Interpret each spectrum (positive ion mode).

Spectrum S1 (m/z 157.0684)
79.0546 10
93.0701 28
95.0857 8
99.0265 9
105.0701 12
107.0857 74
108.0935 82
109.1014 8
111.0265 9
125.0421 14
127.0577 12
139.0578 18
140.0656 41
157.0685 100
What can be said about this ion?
Composition C8H13OS+; not identified further. RT = 4.2 min.
Fragment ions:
m/z 79.0546 C6H7+
m/z 93.0701 C7H9+
m/z 95.0857 C7H11+
m/z 99.0265 C5H7S+
m/z 105.0701 C8H9+
m/z 107.0857 C8H11+
m/z 109.1014 C8H13+
m/z 111.0265 C6H7S+
m/z 125.0421 C7H9S+
m/z 127.0577 C7H11S+
m/z 139.0578 C8H11S+
m/z 157.0685 C8H13OS+ (precursor)

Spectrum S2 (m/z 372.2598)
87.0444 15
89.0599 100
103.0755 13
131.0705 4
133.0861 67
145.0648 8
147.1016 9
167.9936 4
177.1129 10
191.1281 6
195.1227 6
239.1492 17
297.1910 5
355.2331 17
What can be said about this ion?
Ion C16H38NO8+, likely [M+NH4]+ of C16H34O8; structure open. Likely class: Organooxygen compounds. RT = 4.1 min.
Ranked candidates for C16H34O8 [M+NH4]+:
CC(CO)OCC(C)OCCOCCOCCOCCOCCO (in silico): 10%
CC(O)COC(C)COCCOCCOCCOCCOCCO (in silico): 6%
not listed: 84%
Fragment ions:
m/z 87.0444 C4H7O2+
m/z 89.0599 C4H9O2+
m/z 103.0755 C5H11O2+
m/z 131.0705 C6H11O3+
m/z 133.0861 C6H13O3+
m/z 145.0648 C10H9O+
m/z 147.1016 C7H15O3+
m/z 177.1129 C8H17O4+
m/z 191.1281 C9H19O4+
m/z 195.1227 C8H19O5+
m/z 239.1492 C10H23O6+
m/z 297.1910 C13H29O7+
m/z 355.2331 C16H35O8+

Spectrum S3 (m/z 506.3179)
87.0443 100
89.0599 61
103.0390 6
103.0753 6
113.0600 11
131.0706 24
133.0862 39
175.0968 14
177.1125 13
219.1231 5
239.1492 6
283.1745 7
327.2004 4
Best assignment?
Ion C21H48NO12+, likely [M+NH4]+ of C21H44O12; structure open. Likely class: Organooxygen compounds. RT = 4.1 min.
Fragment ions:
m/z 87.0443 C4H7O2+
m/z 89.0599 C4H9O2+
m/z 103.0390 C4H7O3+
m/z 103.0753 C5H11O2+
m/z 113.0600 C6H9O2+
m/z 131.0706 C6H11O3+
m/z 133.0862 C6H13O3+
m/z 175.0968 C8H15O4+
m/z 177.1125 C8H17O4+
m/z 219.1231 C10H19O5+
m/z 239.1492 C10H23O6+

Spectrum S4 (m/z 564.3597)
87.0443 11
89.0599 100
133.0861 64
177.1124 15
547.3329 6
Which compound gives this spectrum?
C24H50O13, seen as [M+NH4]+. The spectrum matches dodecaethylene glycol, OCCOCCOCCOCCOCCOCCOCCOCCOCCOCCOCCOCCO (MSI level 2). (Organooxygen compounds). RT = 4.3 min.
Fragment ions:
m/z 87.0443 C4H7O2+
m/z 89.0599 C4H9O2+ (*CCOCCO)
m/z 133.0861 C6H13O3+ (*CCOCCOCCO)
m/z 177.1124 C8H17O4+ (*CCOCCOCCOCCO)
m/z 547.3329 C24H51O13+

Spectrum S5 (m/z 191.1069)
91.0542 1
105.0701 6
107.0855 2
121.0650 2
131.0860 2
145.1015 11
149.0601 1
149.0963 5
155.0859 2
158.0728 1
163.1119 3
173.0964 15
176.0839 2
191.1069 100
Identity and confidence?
Composition C12H15O2+; not identified further. RT = 4.1 min.
Ranked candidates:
CCC=Cc1oc(O)c2c1CCC=C2 as [M+H]+: 9%
O=C1CC2CCC(=O)C2CC=CCCO1 as [M+H-H2O]+: 5%
O=C(O)CCCCCCC1=CC=CC1=O as [M+H-H2O]+ (in silico): 4%
not listed: 82%
Fragment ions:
m/z 91.0542 C7H7+
m/z 105.0701 C8H9+
m/z 107.0855 C8H11+
m/z 121.0650 C8H9O+
m/z 131.0860 C10H11+
m/z 145.1015 C11H13+
m/z 149.0601 C9H9O2+
m/z 149.0963 C10H13O+
m/z 155.0859 C12H11+
m/z 163.1119 C11H15O+
m/z 173.0964 C12H13O+
m/z 176.0839 C11H12O2+•
m/z 191.1069 C12H15O2+ (precursor)

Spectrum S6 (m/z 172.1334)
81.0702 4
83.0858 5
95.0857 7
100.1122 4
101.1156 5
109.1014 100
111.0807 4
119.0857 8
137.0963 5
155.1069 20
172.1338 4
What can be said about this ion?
Ion C9H18NO2+, likely [M+NH4]+ of C9H14O2; structure open. RT = 4.1 min.
Fragment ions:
m/z 81.0702 C6H9+
m/z 83.0858 C6H11+
m/z 95.0857 C7H11+
m/z 109.1014 C8H13+
m/z 111.0807 C7H11O+
m/z 119.0857 C9H11+
m/z 137.0963 C9H13O+
m/z 155.1069 C9H15O2+
m/z 172.1338 C9H18NO2+ (precursor)

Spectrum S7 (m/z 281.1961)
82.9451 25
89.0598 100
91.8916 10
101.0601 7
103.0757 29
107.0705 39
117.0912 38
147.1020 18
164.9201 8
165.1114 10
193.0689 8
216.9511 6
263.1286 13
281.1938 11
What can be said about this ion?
Ion C13H29O6+, likely [M+H]+ of C13H28O6; structure open. Likely class: Organooxygen compounds. RT = 4.1 min.
Ranked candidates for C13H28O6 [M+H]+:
CC(CO)OCC(C)OCC(C)OCCOCCO (in silico): 8%
CC(O)COC(C)COC(C)COCCOCCO (in silico): 3%
not listed: 89%
Fragment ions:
m/z 89.0598 C4H9O2+
m/z 101.0601 C5H9O2+
m/z 103.0757 C5H11O2+
m/z 107.0705 C4H11O3+
m/z 117.0912 C6H13O2+
m/z 147.1020 C7H15O3+
m/z 165.1114 C7H17O4+
m/z 281.1938 C13H29O6+ (precursor)

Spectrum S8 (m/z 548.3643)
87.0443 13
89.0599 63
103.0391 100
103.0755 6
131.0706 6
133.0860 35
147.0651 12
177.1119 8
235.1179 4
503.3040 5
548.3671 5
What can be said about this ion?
Ion C24H54NO12+, likely [M+NH4]+ of C24H50O12; structure open. Likely class: Organooxygen compounds. RT = 4.1 min.
Fragment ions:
m/z 87.0443 C4H7O2+
m/z 89.0599 C4H9O2+
m/z 103.0391 C4H7O3+
m/z 103.0755 C5H11O2+
m/z 131.0706 C6H11O3+
m/z 133.0860 C6H13O3+
m/z 147.0651 C6H11O4+
m/z 177.1119 C8H17O4+
m/z 235.1179 C10H19O6+
m/z 548.3671 C24H54NO12+ (precursor)

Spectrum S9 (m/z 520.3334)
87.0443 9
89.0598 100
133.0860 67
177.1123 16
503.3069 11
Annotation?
Neutral formula C22H46O12 ([M+NH4]+); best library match undecaethylene glycol, SMILES OCCOCCOCCOCCOCCOCCOCCOCCOCCOCCOCCO. (Organic oxygen compounds > Organooxygen compounds). RT = 4.1 min.
Fragment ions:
m/z 87.0443 C4H7O2+
m/z 89.0598 C4H9O2+ (*CCOCCO)
m/z 133.0860 C6H13O3+ (*CCOCCOCCO)
m/z 177.1123 C8H17O4+ (*CCOCCOCCOCCO)
m/z 503.3069 C22H47O12+

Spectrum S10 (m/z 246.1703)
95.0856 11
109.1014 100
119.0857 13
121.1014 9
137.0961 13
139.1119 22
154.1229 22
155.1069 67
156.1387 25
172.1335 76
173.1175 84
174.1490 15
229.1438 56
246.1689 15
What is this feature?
Composition C12H24NO4+; not identified further. RT = 4.2 min.
Fragment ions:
m/z 95.0856 C7H11+
m/z 109.1014 C8H13+
m/z 119.0857 C9H11+
m/z 121.1014 C9H13+
m/z 137.0961 C9H13O+
m/z 139.1119 C9H15O+
m/z 154.1229 C9H16NO+
m/z 155.1069 C9H15O2+
m/z 156.1387 C9H18NO+
m/z 172.1335 C9H18NO2+
m/z 173.1175 C9H17O3+
m/z 174.1490 C9H20NO2+
m/z 229.1438 C12H21O4+
m/z 246.1689 C12H24NO4+ (precursor)

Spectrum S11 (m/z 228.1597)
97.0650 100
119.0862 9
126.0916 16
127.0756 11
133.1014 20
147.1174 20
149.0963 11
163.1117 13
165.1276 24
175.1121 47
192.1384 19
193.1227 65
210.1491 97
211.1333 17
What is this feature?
Composition C12H22NO3+; not identified further. RT = 4.2 min.
Fragment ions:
m/z 97.0650 C6H9O+
m/z 119.0862 C9H11+
m/z 127.0756 C7H11O2+
m/z 133.1014 C10H13+
m/z 147.1174 C11H15+
m/z 149.0963 C10H13O+
m/z 163.1117 C11H15O+
m/z 165.1276 C11H17O+
m/z 175.1121 C12H15O+
m/z 192.1384 C12H18NO+
m/z 193.1227 C12H17O2+
m/z 210.1491 C12H20NO2+
m/z 211.1333 C12H19O3+

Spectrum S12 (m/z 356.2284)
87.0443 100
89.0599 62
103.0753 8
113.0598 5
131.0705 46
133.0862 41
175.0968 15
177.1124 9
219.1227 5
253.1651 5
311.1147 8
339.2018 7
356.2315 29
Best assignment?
Ion C15H34NO8+, likely [M+NH4]+ of C15H30O8; structure open. RT = 4.1 min.
Ranked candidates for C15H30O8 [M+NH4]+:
COCCOCCOCCOCCOCCOCCC(=O)OC: 40%
COCCOCCOCCOCCOCCOCCOCC=O: 4%
not listed: 56%
Fragment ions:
m/z 87.0443 C4H7O2+
m/z 89.0599 C4H9O2+
m/z 103.0753 C5H11O2+
m/z 113.0598 C6H9O2+
m/z 131.0705 C6H11O3+
m/z 133.0862 C6H13O3+
m/z 175.0968 C8H15O4+
m/z 177.1124 C8H17O4+
m/z 253.1651 C11H25O6+
m/z 339.2018 C15H31O8+
m/z 356.2315 C15H34NO8+ (precursor)

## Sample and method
Source given for the study: Ocean Environmental Samples
MS platform: Q Exactive
Method: Q Exactive
Title: 220420 EcoHABMBARI0421 EnvMetabOrbi
Accession: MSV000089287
